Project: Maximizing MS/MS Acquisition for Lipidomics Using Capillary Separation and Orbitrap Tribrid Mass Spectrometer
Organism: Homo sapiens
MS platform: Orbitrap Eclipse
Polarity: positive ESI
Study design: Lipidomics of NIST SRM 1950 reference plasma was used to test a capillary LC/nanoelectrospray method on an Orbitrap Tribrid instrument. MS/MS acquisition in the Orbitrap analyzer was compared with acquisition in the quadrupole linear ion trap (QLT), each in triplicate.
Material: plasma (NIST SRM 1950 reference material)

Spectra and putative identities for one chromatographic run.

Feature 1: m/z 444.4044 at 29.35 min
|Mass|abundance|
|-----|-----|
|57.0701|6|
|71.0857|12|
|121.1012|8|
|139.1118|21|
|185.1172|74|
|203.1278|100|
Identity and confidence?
Ion formula C26H54NO4+; adduct and structure open. Likely class: Fatty Acyls.
Assigned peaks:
- 57.0701 C4H9+
- 71.0857 C5H11+
- 121.1012 C9H13+
- 139.1118 C9H15O+
- 185.1172 C10H17O3+
- 203.1278 C10H19O4+

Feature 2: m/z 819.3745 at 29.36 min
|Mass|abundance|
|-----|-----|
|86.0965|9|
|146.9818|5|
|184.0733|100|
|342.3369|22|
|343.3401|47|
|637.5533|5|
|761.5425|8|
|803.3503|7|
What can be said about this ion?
Unknown.

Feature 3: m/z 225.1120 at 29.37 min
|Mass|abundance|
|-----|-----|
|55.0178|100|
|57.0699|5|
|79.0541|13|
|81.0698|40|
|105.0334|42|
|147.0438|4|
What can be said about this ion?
Ion formula C12H17O4+; adduct and structure open.
Assigned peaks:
- 55.0178 C3H3O+
- 57.0699 C4H9+
- 79.0541 C6H7+
- 81.0698 C6H9+
- 105.0334 C7H5O+
- 147.0438 C9H7O2+ (loss of C3H10O2)

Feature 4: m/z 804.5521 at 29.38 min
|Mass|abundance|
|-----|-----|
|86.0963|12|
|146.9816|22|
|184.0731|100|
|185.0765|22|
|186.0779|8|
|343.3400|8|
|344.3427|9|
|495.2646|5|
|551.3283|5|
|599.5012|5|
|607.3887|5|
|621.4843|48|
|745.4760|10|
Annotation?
Lipid PC 38:7 (C46H78NO8P, [M+H]+); chains and positions are not fixed.
Assigned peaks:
- 86.0963 C5H12N+
- 184.0731 C5H15NO4P+
- 599.5012 C39H67O4+
- 745.4760 C43H70O8P+ (loss of C3H9N)

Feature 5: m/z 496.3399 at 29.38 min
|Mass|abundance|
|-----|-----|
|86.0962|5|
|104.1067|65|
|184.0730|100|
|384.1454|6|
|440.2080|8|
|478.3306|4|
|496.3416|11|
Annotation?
Lipid: LPC 16:0 (C24H50NO7P, [M+H]+).
Assigned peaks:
- 86.0962 C5H12N+
- 104.1067 C5H14NO+
- 184.0730 C5H15NO4P+
- 496.3416 C24H51NO7P+ precursor

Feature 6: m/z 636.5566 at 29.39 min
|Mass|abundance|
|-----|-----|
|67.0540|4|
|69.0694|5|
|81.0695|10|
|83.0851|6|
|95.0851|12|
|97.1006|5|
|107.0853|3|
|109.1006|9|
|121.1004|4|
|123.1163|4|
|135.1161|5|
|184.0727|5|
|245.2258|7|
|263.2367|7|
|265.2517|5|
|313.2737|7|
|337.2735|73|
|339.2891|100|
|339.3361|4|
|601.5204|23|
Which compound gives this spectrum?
Level 3: DG 18:1_18:2 | C39H70O5 | [M+NH4]+.
Assigned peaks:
- 69.0694 C5H9+
- 81.0695 C6H9+
- 83.0851 C6H11+
- 95.0851 C7H11+
- 97.1006 C7H13+
- 109.1006 C8H13+
- 121.1004 C9H13+
- 123.1163 C9H15+
- 135.1161 C10H15+
- 245.2258 C18H29+
- 263.2367 C18H31O+
- 265.2517 C18H33O+
- 313.2737 C19H37O3+
- 337.2735 C21H37O3+
- 339.2891 C21H39O3+

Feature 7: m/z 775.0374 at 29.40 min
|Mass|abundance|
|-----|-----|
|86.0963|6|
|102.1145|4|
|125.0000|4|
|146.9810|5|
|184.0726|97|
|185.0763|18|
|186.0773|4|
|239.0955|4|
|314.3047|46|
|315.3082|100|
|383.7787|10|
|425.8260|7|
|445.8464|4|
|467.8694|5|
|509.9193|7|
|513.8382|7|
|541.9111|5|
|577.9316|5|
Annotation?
No confident match or formula.

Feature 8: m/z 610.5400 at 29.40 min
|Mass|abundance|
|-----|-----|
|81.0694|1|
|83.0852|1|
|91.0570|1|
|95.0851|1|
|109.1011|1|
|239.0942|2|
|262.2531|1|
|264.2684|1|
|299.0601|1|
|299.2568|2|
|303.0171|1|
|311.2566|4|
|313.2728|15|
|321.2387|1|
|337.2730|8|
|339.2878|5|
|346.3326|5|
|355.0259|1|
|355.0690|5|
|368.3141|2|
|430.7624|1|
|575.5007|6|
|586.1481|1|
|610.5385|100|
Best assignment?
Lipid: DG 34:2 (C37H68O5, [M+NH4]+).
Assigned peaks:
- 81.0694 C6H9+
- 83.0852 C6H11+
- 95.0851 C7H11+
- 109.1011 C8H13+
- 262.2531 C18H32N+
- 264.2684 C18H34N+
- 299.2568 C18H35O3+
- 311.2566 C19H35O3+
- 313.2728 C19H37O3+
- 337.2730 C21H37O3+
- 339.2878 C21H39O3+
- 368.3141 C22H42NO3+
- 575.5007 C37H67O4+ (loss of H2O + NH3)
- 610.5385 C37H72NO5+ precursor

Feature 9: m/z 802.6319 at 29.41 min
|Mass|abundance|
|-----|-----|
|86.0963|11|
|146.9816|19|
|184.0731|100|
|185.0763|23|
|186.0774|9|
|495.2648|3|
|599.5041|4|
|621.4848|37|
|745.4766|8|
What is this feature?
No confident match or formula.

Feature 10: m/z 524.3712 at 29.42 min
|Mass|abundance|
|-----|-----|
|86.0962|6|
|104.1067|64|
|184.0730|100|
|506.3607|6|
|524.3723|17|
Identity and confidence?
Fragments are those of a lysophosphatidylcholine. Mass fits LPC 18:0, C26H54NO7P, as [M+H]+.
Assigned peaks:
- 86.0962 C5H12N+
- 104.1067 C5H14NO+
- 184.0730 C5H15NO4P+
- 506.3607 C26H53NO6P+ (loss of H2O)
- 524.3723 C26H55NO7P+ precursor

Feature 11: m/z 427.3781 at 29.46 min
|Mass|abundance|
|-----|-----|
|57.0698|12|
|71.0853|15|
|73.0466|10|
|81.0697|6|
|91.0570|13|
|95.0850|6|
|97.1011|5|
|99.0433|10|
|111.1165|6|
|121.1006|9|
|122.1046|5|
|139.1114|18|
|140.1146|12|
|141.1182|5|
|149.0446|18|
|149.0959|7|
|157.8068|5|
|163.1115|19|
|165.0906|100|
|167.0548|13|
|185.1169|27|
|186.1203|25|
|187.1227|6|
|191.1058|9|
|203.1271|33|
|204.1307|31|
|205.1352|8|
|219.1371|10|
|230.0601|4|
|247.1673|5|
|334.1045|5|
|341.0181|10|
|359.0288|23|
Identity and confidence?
Ion C26H51O4+, likely [M+H]+ of C26H50O4; structure open. Likely class: Fatty Acyls.
Structure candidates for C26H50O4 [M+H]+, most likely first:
- Dioctyl sebacate, CCCCCCCCOC(=O)CCCCCCCCC(=O)OCCCCCCCC, p=0.25
- bis (2ethylhexyl) sebacate, CCCCC(CC)COC(=O)CCCCCCCCC(=O)OCC(CC)CCCC, p=0.22
- bis(6-methylheptyl) decanedioate, CC(C)CCCCCOC(=O)CCCCCCCCC(=O)OCCCCCC(C)C, p=0.04
- other, p=0.49
Assigned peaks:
- 57.0698 C4H9+
- 71.0853 C5H11+
- 81.0697 C6H9+
- 95.0850 C7H11+
- 97.1011 C7H13+
- 99.0433 C5H7O2+
- 111.1165 C8H15+
- 121.1006 C9H13+
- 139.1114 C9H15O+
- 149.0959 C10H13O+
- 163.1115 C11H15O+
- 165.0906 C10H13O2+
- 185.1169 C10H17O3+
- 203.1271 C10H19O4+

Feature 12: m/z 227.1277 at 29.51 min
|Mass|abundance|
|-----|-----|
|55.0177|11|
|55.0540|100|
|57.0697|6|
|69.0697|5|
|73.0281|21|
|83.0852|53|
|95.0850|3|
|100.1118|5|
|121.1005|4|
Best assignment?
Ion formula C12H19O4+; adduct and structure open.
Assigned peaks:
- 55.0177 C3H3O+
- 55.0540 C4H7+
- 57.0697 C4H9+
- 69.0697 C5H9+
- 73.0281 C3H5O2+
- 83.0852 C6H11+

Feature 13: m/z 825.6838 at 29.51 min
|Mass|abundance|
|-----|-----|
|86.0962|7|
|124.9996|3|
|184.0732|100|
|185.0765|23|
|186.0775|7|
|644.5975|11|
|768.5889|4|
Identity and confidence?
Ion formula C48H94N2O6P+; adduct and structure open.
Assigned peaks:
- 86.0962 C5H12N+
- 184.0732 C5H15NO4P+
- 644.5975 C42H78NO3+

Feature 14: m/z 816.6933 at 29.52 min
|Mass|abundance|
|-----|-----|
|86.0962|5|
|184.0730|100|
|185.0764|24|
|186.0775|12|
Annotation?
No annotation.

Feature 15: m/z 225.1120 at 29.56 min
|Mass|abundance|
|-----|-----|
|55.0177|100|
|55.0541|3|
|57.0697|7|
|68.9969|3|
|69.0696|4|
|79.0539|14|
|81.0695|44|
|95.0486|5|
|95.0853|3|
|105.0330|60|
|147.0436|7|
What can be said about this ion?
Ion formula C12H17O4+; adduct and structure open.
Assigned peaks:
- 55.0177 C3H3O+
- 57.0697 C4H9+
- 79.0539 C6H7+
- 81.0695 C6H9+
- 95.0486 C6H7O+
- 105.0330 C7H5O+
- 147.0436 C9H7O2+ (loss of C3H10O2)

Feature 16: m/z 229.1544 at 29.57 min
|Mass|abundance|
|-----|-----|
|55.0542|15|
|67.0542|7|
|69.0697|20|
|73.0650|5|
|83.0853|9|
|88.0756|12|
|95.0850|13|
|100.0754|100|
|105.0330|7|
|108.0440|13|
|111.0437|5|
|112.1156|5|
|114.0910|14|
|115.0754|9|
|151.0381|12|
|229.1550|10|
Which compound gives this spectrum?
Tentative composition C11H21N2O3+.
Assigned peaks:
- 55.0542 C4H7+
- 67.0542 C5H7+
- 69.0697 C5H9+
- 73.0650 C4H9O+
- 83.0853 C6H11+
- 88.0756 C4H10NO+
- 95.0850 C7H11+
- 100.0754 C5H10NO+
- 105.0330 C7H5O+
- 108.0440 C6H6NO+
- 111.0437 C6H7O2+
- 114.0910 C6H12NO+
- 115.0754 C6H11O2+
- 229.1550 C11H21N2O3+ precursor

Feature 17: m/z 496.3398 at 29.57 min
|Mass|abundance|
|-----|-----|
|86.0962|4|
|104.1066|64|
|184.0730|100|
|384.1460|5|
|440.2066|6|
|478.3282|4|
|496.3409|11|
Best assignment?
Level 3: LPC 16:0 | C24H50NO7P | [M+H]+.
Assigned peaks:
- 104.1066 C5H14NO+
- 184.0730 C5H15NO4P+
- 496.3409 C24H51NO7P+ precursor

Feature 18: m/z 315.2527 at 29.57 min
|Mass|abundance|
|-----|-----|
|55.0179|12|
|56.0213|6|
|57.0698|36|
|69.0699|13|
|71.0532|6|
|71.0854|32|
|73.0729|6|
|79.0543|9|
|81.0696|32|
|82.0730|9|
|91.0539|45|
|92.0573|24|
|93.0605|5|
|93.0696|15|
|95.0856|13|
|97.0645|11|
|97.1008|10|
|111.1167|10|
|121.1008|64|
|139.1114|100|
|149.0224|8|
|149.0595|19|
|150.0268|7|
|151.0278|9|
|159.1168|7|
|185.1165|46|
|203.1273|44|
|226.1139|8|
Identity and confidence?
Level 3: C18H34O4 | [M+H]+ | Dibutyl sebacate or isomer | CCCCOC(=O)CCCCCCCCC(=O)OCCCC. Class: Lipids and lipid-like molecules > Fatty Acyls.
Assigned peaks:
- 55.0179 C3H3O+
- 57.0698 C4H9+
- 69.0699 C5H9+
- 79.0543 C6H7+
- 81.0696 C6H9+
- 91.0539 C7H7+
- 93.0696 C7H9+
- 95.0856 C7H11+
- 97.0645 C6H9O+
- 97.1008 C7H13+
- 111.1167 C8H15+
- 121.1008 C9H13+
- 139.1114 C9H15O+
- 185.1165 C10H17O3+
- 203.1273 C10H19O4+
